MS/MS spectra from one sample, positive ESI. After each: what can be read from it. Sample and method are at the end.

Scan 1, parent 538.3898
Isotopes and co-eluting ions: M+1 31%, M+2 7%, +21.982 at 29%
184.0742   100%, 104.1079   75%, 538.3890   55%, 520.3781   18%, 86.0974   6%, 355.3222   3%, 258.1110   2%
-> Level 3: LPC 19:0 | C27H56NO7P | [M+H]+. The spectrum gives chain length, not branching or attachment site. Retention time: 3.6 min. Energy setting: 25.
Fragment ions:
86.0974 = C5H12N+
104.1079 = C5H14NO+
184.0742 = C5H15NO4P+
538.3890 = C27H57NO7P+ (precursor)

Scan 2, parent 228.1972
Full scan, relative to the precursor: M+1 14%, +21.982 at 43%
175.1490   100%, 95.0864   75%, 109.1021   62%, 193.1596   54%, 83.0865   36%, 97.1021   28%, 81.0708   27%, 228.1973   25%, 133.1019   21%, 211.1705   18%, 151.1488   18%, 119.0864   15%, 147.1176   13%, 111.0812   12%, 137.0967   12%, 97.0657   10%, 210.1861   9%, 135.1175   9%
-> The ion is C13H26NO2+. Class: Fatty Acyls. (p = 1.00). Retention time: 3.6 min. Energy setting: 25.
Fragment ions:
81.0708 = C6H9+
83.0865 = C6H11+
95.0864 = C7H11+
97.0657 = C6H9O+
97.1021 = C7H13+
109.1021 = C8H13+
111.0812 = C7H11O+
119.0864 = C9H11+
133.1019 = C10H13+
135.1175 = C10H15+
147.1176 = C11H15+
151.1488 = C11H19+
175.1490 = C13H19+
193.1596 = C13H21O+
210.1861 = C13H24NO+
211.1705 = C13H23O2+
228.1973 = C13H26NO2+ (precursor)

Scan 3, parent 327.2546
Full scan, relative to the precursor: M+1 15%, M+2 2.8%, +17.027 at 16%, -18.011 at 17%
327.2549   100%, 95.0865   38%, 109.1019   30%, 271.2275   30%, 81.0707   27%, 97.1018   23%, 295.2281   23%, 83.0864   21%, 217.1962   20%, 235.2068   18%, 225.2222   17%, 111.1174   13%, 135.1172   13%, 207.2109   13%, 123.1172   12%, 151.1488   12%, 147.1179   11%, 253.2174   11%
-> The ion is C19H35O4+. (p = 0.97). Retention time: 3.6 min. Energy setting: 25.
Fragment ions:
81.0707 = C6H9+
83.0864 = C6H11+
95.0865 = C7H11+
97.1018 = C7H13+
109.1019 = C8H13+
111.1174 = C8H15+
123.1172 = C9H15+
135.1172 = C10H15+
147.1179 = C11H15+
151.1488 = C11H19+
217.1962 = C16H25+
235.2068 = C16H27O+
253.2174 = C16H29O2+
295.2281 = C18H31O3+
327.2549 = C19H35O4+ (precursor)

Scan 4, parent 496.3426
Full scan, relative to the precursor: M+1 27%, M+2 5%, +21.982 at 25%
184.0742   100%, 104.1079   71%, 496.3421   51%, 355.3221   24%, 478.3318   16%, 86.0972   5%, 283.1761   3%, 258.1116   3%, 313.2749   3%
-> The ion is C24H51NO7P+. Class: Glycerophospholipids. (p = 1.00). Retention time: 3.6 min. Energy setting: 25.
Fragment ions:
86.0972 = C5H12N+
104.1079 = C5H14NO+
184.0742 = C5H15NO4P+
478.3318 = C24H49NO6P+
496.3421 = C24H51NO7P+ (precursor)

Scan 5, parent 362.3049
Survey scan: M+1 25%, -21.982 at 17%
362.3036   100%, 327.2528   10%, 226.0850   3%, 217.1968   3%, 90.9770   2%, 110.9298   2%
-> No annotation. Retention time: 3.7 min. Energy setting: 25.

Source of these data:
Instrument: Thermo Q Exactive Plus Orbitrap
Study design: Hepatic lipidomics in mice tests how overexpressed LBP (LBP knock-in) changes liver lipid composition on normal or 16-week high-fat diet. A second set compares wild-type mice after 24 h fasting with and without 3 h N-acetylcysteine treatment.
Method: positive mode, reversed phase C18
Run type: pooled QC
Sample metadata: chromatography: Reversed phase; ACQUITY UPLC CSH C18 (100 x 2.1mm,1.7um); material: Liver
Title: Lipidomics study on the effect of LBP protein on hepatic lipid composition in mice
